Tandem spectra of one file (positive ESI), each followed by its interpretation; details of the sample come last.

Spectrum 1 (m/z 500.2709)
[72.081,94] <C4H10N+>|[86.096,1000] <C5H12N+>|[116.071,327] <C5H10NO2+>|[145.062,68] <C5H9N2O3+>|[173.055,220] <C6H9N2O4+>|
[215.139,321] <C10H19N2O3+>|[240.134,137] <C11H18N3O3+>|[258.144,650] <C11H20N3O4+>|[259.149,104]|[286.139,948] <C12H20N3O5+>|
[287.145,118]|[357.216,170]|[385.212,151]|[498.223,102]
Which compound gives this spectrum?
C22H38N5O8+; most likely C22H37N5O8 as [M+H]+. No structure assigned. Likely class: Polypeptides. tR 3.1 min.
Candidates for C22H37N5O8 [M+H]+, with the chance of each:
CCC(C)C(NC(=O)CNC(=O)C(N)CC(=O)O)C(=O)NC(C(=O)N1CCCC1C(=O)O)C(C)C (in silico) 0.12
other 0.88

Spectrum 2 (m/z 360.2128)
[84.081,107] <C5H10N+>|[86.096,344] <C5H12N+>|[110.073,116]|[120.080,109] <C8H10N+>|[141.103,129]|
[155.120,136]|[156.100,193]|[158.101,99]|[161.060,128] <C10H9O2+>|[163.039,117] <C9H7O3+>|
[177.062,129]|[183.115,109]|[201.125,1000] <C9H17N2O3+>|[342.141,96]
What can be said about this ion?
C16H30N3O6+; most likely C16H29N3O6 as [M+H]+. No structure assigned. tR 3.1 min.

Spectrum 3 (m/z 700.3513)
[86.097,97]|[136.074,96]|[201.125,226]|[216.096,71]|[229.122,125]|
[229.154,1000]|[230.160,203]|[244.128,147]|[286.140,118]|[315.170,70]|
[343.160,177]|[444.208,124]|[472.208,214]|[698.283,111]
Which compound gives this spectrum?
No confident match or formula. tR 3.2 min.

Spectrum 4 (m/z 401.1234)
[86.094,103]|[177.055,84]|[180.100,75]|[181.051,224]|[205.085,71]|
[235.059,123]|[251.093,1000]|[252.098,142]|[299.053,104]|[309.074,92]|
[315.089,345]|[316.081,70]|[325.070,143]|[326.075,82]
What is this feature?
No annotation. tR 3.4 min.

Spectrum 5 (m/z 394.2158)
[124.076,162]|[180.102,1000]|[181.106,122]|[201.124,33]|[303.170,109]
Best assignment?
Unassigned. tR 3.7 min.

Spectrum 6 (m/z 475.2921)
[70.065,104] <C4H8N+>|[72.081,52] <C4H10N+>|[120.081,341] <C8H10N+>|[124.077,33]|[180.104,42]|
[183.151,51]|[211.144,36]|[217.134,42] <C13H17N2O+>|[219.150,153] <C13H19N2O+>|[220.153,32]|
[229.155,1000] <C11H21N2O3+>|[230.159,111]|[246.122,96] <C13H16N3O2+>|[247.146,42]
Best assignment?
Ion formula C25H39N4O5+; adduct and structure open. tR 3.8 min.

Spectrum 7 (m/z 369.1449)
[123.045,354] <C7H7O2+>|[124.048,36]|[130.065,48] <C9H8N+>|[132.081,68] <C9H10N+>|[144.080,48] <C10H10N+>|
[146.060,326] <C9H8NO+>|[147.064,41]|[159.092,404] <C10H11N2+>|[160.094,46]|[170.060,63] <C11H8NO+>|
[188.071,1000] <C11H10NO2+>|[189.074,132]|[205.097,54] <C11H13N2O2+>
What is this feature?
C20H21N2O5+; most likely C20H20N2O5 as [M+H]+. No structure assigned. Likely class: Carboxylic acids and derivatives. tR 3.8 min.
Candidates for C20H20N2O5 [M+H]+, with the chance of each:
O=C(CCc1ccc(O)c(O)c1)NC(Cc1c[nH]c2ccccc12)C(=O)O (in silico) 0.20
other 0.80

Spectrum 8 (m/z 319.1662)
[106.066,81] <C7H8N+>|[124.076,78] <C7H10NO+>|[132.081,90] <C9H10N+>|[134.060,264] <C8H8NO+>|[135.068,122] <C8H9NO+•>|
[136.076,50] <C8H10NO+>|[148.076,1000] <C9H10NO+>|[149.081,154]|[166.087,552] <C9H12NO2+>|[167.089,60]|
[176.071,181] <C10H10NO2+>|[194.082,605] <C10H12NO3+>|[195.087,65]|[259.142,40]
What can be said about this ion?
C17H23N2O4+; most likely C17H22N2O4 as [M+H]+. No structure assigned. tR 3.9 min.

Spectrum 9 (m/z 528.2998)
[120.080,67] <C8H10N+>|[161.133,102] <C12H17+>|[163.040,95] <C9H7O3+>|[180.101,82] <C10H14NO2+>|[255.213,79] <C16H31S+>|
[353.178,230] <C19H29O4S+>|[354.179,67]|[412.322,755] <C24H46NO2S+>|[413.322,347]|[430.331,320] <C27H44NO3+ loss of H2O4S>|
[431.334,65]|[510.289,1000] <C27H44NO6S+ loss of H2O>|[511.294,232]|[528.295,186] <C27H46NO7S+ (precursor)>
Annotation?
C27H46NO7S+; most likely C27H45NO7S as [M+H]+. No structure assigned. Likely class: Steroids and steroid derivatives. tR 3.9 min.

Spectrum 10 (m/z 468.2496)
[110.070,31]|[156.078,36]|[271.144,38]|[285.161,209] <C17H21N2O2+>|[343.164,177] <C19H23N2O4+>|
[344.174,1000] <C19H24N2O4+•>|[345.177,257]|[466.289,32]|[468.249,66] <C26H34N3O5+ (precursor)>
Which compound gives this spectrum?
Ion formula C26H34N3O5+; adduct and structure open. May be an in-source fragment. tR 3.9 min.

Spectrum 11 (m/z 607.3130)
[330.157,34]|[331.163,42]|[358.153,274] <C19H22N2O5+•>|[359.160,1000] <C19H23N2O5+>|[360.164,194]|
[447.106,47]|[454.236,34]|[464.219,199]|[465.225,152] <C28H33O6+>|[466.233,138] <C26H32N3O5+>|
[467.239,59]|[482.229,215] <C26H32N3O6+>|[483.233,105]|[589.300,58] <C33H41N4O6+ loss of H2O>
Identity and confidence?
C33H43N4O7+; most likely C33H42N4O7 as [M+H]+. No structure assigned. Likely class: Tetrapyrroles and derivatives. tR 3.9 min.

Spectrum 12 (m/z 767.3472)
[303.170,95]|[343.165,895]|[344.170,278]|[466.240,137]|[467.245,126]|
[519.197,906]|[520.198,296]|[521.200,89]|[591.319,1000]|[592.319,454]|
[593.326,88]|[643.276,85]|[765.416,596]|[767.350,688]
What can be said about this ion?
No confident match or formula. tR 4.1 min.

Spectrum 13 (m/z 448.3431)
[128.070,60] <C6H10NO2+>|[161.132,67] <C12H17+>|[255.212,46] <C19H27+>|[273.221,100] <C19H29O+>|[383.298,35]|
[428.319,46]|[430.333,1000] <C27H44NO3+ loss of H2O>|[431.336,289]|[432.339,40]|[448.346,43] <C27H46NO4+ (precursor)>
Which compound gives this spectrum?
Ion formula C27H46NO4+; adduct and structure open. tR 4.1 min.

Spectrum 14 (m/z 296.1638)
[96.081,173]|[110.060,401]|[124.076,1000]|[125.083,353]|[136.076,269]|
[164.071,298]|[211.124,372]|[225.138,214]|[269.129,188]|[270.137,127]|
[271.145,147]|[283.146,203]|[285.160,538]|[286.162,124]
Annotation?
Unknown. tR 4.2 min.

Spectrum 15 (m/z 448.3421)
[128.071,194] <C6H10NO2+>|[161.133,31]|[430.332,1000] <C27H44NO3+ loss of H2O>|[431.336,295]|[432.340,56]
Annotation?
Ion formula C27H46NO4+; adduct and structure open. Likely class: Steroids and steroid derivatives. tR 4.2 min.

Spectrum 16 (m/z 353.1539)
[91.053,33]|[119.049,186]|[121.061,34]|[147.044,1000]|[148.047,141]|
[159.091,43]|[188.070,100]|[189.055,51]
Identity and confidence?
No annotation. tR 4.3 min.

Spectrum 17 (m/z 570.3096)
[161.133,242] <C12H17+>|[255.212,280] <C19H27+>|[353.179,617] <C19H29O4S+>|[394.312,328]|[412.321,950] <C27H42NO2+>|
[413.324,314]|[430.331,341] <C27H44NO3+>|[454.331,135] <C26H46O6+•>|[463.252,305] <C26H39O5S+>|[472.342,229] <C29H46NO4+ loss of H2O4S>|
[492.279,248] <C27H42NO5S+ loss of C2H6O3>|[510.289,1000] <C27H44NO6S+ loss of C2H4O2>|[511.293,344]|[570.309,718] <C29H48NO8S+ (precursor)>
Identity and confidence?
C29H48NO8S+; most likely C29H47NO8S as [M+H]+. No structure assigned. Likely class: Steroids and steroid derivatives. tR 4.3 min.

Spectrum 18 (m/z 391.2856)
[119.086,163] <C9H11+>|[145.101,311] <C11H13+>|[147.119,289]|[159.117,253] <C12H15+>|[161.134,207]|
[171.118,137]|[173.134,146]|[213.165,234] <C16H21+>|[225.165,135]|[261.185,156] <C17H25O2+>|
[319.247,155]|[337.254,454] <C24H33O+ loss of 3 H2O>|[355.263,1000] <C24H35O2+ loss of 2 H2O>|[356.266,160]
Best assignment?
[M+H-H2O]+ of cholic acid (C24H40O5); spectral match. CC(CCC(=O)O)C1CCC2C3C(O)CC4CC(O)CCC4(C)C3CC(O)C12C The spectrum does not separate it from Muricholic acid (CC(CCC(=O)O)C1CCC2C3C(O)C(O)C4CC(O)CCC4(C)C3CCC12C). Belongs to Steroids and steroid derivatives. tR 4.3 min.

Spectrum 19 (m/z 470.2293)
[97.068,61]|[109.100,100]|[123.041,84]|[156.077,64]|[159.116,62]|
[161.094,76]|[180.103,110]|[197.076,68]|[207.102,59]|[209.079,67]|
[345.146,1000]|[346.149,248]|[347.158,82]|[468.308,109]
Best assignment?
Unassigned. tR 4.4 min.

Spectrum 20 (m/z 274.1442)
[105.069,160] <C8H9+>|[115.053,269] <C9H7+>|[123.044,312] <C7H7O2+>|[133.066,155]|[143.048,173] <C10H7O+>|
[147.044,258] <C9H7O2+>|[151.098,188]|[152.109,135]|[161.059,305] <C10H9O2+>|[171.044,191] <C11H7O2+>|
[189.055,1000] <C11H9O3+ loss of C5H11N>|[190.059,134]|[272.063,241]|[274.145,210] <C16H20NO3+ (precursor)>
Which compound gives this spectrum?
Ion formula C16H20NO3+; adduct and structure open. tR 4.5 min.

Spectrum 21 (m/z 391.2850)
[107.086,99] <C8H11+>|[133.101,116] <C10H13+>|[145.101,123] <C11H13+>|[147.116,187] <C11H15+>|[159.117,119] <C12H15+>|
[161.133,110] <C12H17+>|[199.148,99] <C15H19+>|[207.138,96] <C13H19O2+>|[213.164,194] <C16H21+>|[241.195,91] <C18H25+>|
[319.242,116] <C24H31+ loss of H8O4>|[337.254,170] <C24H33O+ loss of 3 H2O>|[355.264,1000] <C24H35O2+ loss of 2 H2O>|[356.267,246]
What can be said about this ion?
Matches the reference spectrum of cholic acid. Formula C24H40O5, ion [M+H-H2O]+, structure CC(CCC(=O)O)C1CCC2C3C(O)CC4CC(O)CCC4(C)C3CC(O)C12C. tR 4.6 min.

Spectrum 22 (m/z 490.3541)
[161.132,175] <C12H17+>|[165.091,62] <C10H13O2+>|[255.212,166] <C19H27+>|[273.222,434] <C19H29O+>|[274.224,103]|
[383.296,310] <C26H39O2+>|[384.297,91]|[412.322,336] <C27H42NO2+ loss of C2H6O3>|[413.328,114]|[430.333,1000] <C27H44NO3+ loss of C2H4O2>|
[431.336,328]|[432.342,66]|[472.342,182] <C29H46NO4+ loss of H2O>|[490.355,472] <C29H48NO5+ (precursor)>
Identity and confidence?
C29H48NO5+; most likely C29H47NO5 as [M+H]+. No structure assigned. Likely class: Steroids and steroid derivatives. tR 4.7 min.
Candidates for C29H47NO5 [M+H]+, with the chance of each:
CC(=O)OC1CC(CO)CNC12OC1CC3C4CCC5CC(O)CCC5(C)C4CCC3(C)C1C2C (in silico) 0.15
CC(=O)OC1CCC2(C)C(CCC3C2CCC2(C)C3CC3OC4(NCC(CO)CC4O)C(C)C32)C1 (in silico) 0.03
other 0.82

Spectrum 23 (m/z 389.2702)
[133.101,317] <C10H13+>|[147.117,415] <C11H15+>|[159.118,296]|[161.132,245] <C12H17+>|[171.116,197]|
[185.133,214] <C14H17+>|[213.163,237] <C16H21+>|[227.143,221] <C16H19O+>|[229.159,189] <C16H21O+>|[259.168,311] <C17H23O2+>|
[335.238,494] <C24H31O+ loss of 3 H2O>|[353.248,1000] <C24H33O2+ loss of 2 H2O>|[355.264,562]|[371.261,547]
Identity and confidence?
Ion formula C24H37O4+; adduct and structure open. Likely class: Steroids and steroid derivatives. tR 4.7 min.

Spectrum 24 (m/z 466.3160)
[158.081,236] <C7H12NO3+>|[159.116,130] <C12H15+>|[199.148,184] <C15H19+>|[209.132,247] <C16H17+>|[211.148,124] <C16H19+>|
[213.163,288] <C16H21+>|[227.143,300] <C16H19O+>|[227.180,160] <C17H23+>|[319.241,355] <C24H31+>|[320.245,122]|
[337.253,852] <C24H33O+>|[338.257,243]|[412.285,1000] <C26H38NO3+ loss of 3 H2O>|[413.287,284]
Best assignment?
[M+H]+, C26H43NO6, CC(CCC(=O)NCC(=O)O)C1CCC2C3C(O)CC4CC(O)CCC4(C)C3CC(O)C12C, glycocholic acid [level 2]. Belongs to Lipids and lipid-like molecules / Steroids and steroid derivatives. tR 4.8 min.

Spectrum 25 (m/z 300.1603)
[103.054,73] <C8H7+>|[112.075,96] <C6H10NO+>|[131.049,178] <C9H7O+>|[141.070,610] <C11H9+>|[142.073,89]|
[149.059,67]|[164.107,58] <C10H14NO+>|[169.065,1000] <C12H9O+>|[170.069,117]|[187.075,267] <C12H11O2+>|
[197.060,204] <C13H9O2+>|[215.071,293] <C13H11O3+ loss of C5H11N>|[216.075,72]|[243.150,215]
What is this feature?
Ion formula C18H22NO3+; adduct and structure open. tR 4.8 min.

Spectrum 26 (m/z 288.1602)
[115.055,100] <C9H7+>|[137.060,380] <C8H9O2+>|[143.049,148] <C10H7O+>|[144.055,48]|[152.108,55] <C9H14NO+>|
[160.052,132] <C10H8O2+•>|[161.060,73] <C10H9O2+>|[171.044,179] <C11H7O2+>|[172.050,43]|[175.076,124] <C11H11O2+>|
[188.049,65]|[203.070,1000] <C12H11O3+ loss of C5H11N>|[204.074,126]|[288.160,119] <C17H22NO3+ (precursor)>
Identity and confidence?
Ion formula C17H22NO3+; adduct and structure open. Likely class: Phenols. tR 4.8 min.

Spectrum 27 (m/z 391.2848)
[107.085,141] <C8H11+>|[119.085,172] <C9H11+>|[133.101,259] <C10H13+>|[135.116,136]|[145.102,198] <C11H13+>|
[147.117,276] <C11H15+>|[159.116,296] <C12H15+>|[161.132,260] <C12H17+>|[173.132,134] <C13H17+>|[185.134,149]|
[199.147,155] <C15H19+>|[247.171,286] <C16H23O2+>|[355.264,1000] <C24H35O2+ loss of 2 H2O>|[356.263,200]
What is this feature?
C24H39O4+; most likely C24H38O4 as [M+H]+. No structure assigned. Likely class: Steroids and steroid derivatives. tR 4.9 min.
Candidates, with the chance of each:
CC(CCC(=O)O)C1CCC2C3CC(=O)C4CC(O)CCC4(C)C3CCC12C as [M+H]+ 0.16
3beta,7beta-Dihydroxychol-5-en-24-oic Acid, CC(CCC(=O)O)C1CCC2C3C(O)C=C4CC(O)CCC4(C)C3CCC12C as [M+H]+ 0.06
Muricholic acid, CC(CCC(=O)O)C1CCC2C3C(O)C(O)C4CC(O)CCC4(C)C3CCC12C as [M+H-H2O]+ 0.04
12alpha-hydroxy-3-oxo-5beta-cholan-24-oate, CC(CCC(=O)O)C1CCC2C3CCC4CC(=O)CCC4(C)C3CC(O)C12C as [M+H]+ 0.04
other 0.70

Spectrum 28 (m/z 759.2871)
[297.124,248] <C17H17N2O3+>|[298.127,78]|[583.256,1000] <C33H35N4O6+>|[584.259,408]|[585.259,119]|
[741.273,38]|[759.286,318] <C39H43N4O12+ (precursor)>
Best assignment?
C39H43N4O12+; most likely C39H42N4O12 as [M+H]+. No structure assigned. Likely class: Tetrapyrroles and derivatives. tR 4.9 min.

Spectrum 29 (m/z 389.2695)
[145.102,376] <C11H13+>|[157.102,320] <C12H13+>|[185.133,262] <C14H17+>|[209.134,281] <C16H17+>|[211.149,262] <C16H19+>|
[225.163,312] <C17H21+>|[227.144,329] <C16H19O+>|[245.154,359] <C16H21O2+>|[271.171,271]|[317.227,371] <C24H29+ loss of H8O4>|
[335.237,908] <C24H31O+ loss of 3 H2O>|[353.248,1000] <C24H33O2+ loss of 2 H2O>|[354.253,300]|[371.259,334] <C24H35O3+ loss of H2O>
What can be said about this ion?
Ion formula C24H37O4+; adduct and structure open. Likely class: Steroids and steroid derivatives. tR 4.9 min.

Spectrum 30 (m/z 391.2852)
[95.085,190] <C7H11+>|[105.070,162] <C8H9+>|[133.101,452] <C10H13+>|[145.100,212] <C11H13+>|[147.115,168]|
[157.102,192] <C12H13+>|[159.117,166] <C12H15+>|[161.133,181] <C12H17+>|[199.148,185] <C15H19+>|[213.163,412] <C16H21+>|
[227.179,173] <C17H23+>|[261.184,211] <C17H25O2+>|[355.264,1000] <C24H35O2+ loss of 2 H2O>|[356.265,305]
What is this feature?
Ion formula C24H39O4+; adduct and structure open. tR 5.3 min.

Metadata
Source: Homo sapiens
Mass spectrometer: maXis
Preparation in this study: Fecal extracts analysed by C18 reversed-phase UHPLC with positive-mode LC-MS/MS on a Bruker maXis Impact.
Time: post supplementation
Treatment: ketone supplementation with ketogenic diet
Material: feces
Method: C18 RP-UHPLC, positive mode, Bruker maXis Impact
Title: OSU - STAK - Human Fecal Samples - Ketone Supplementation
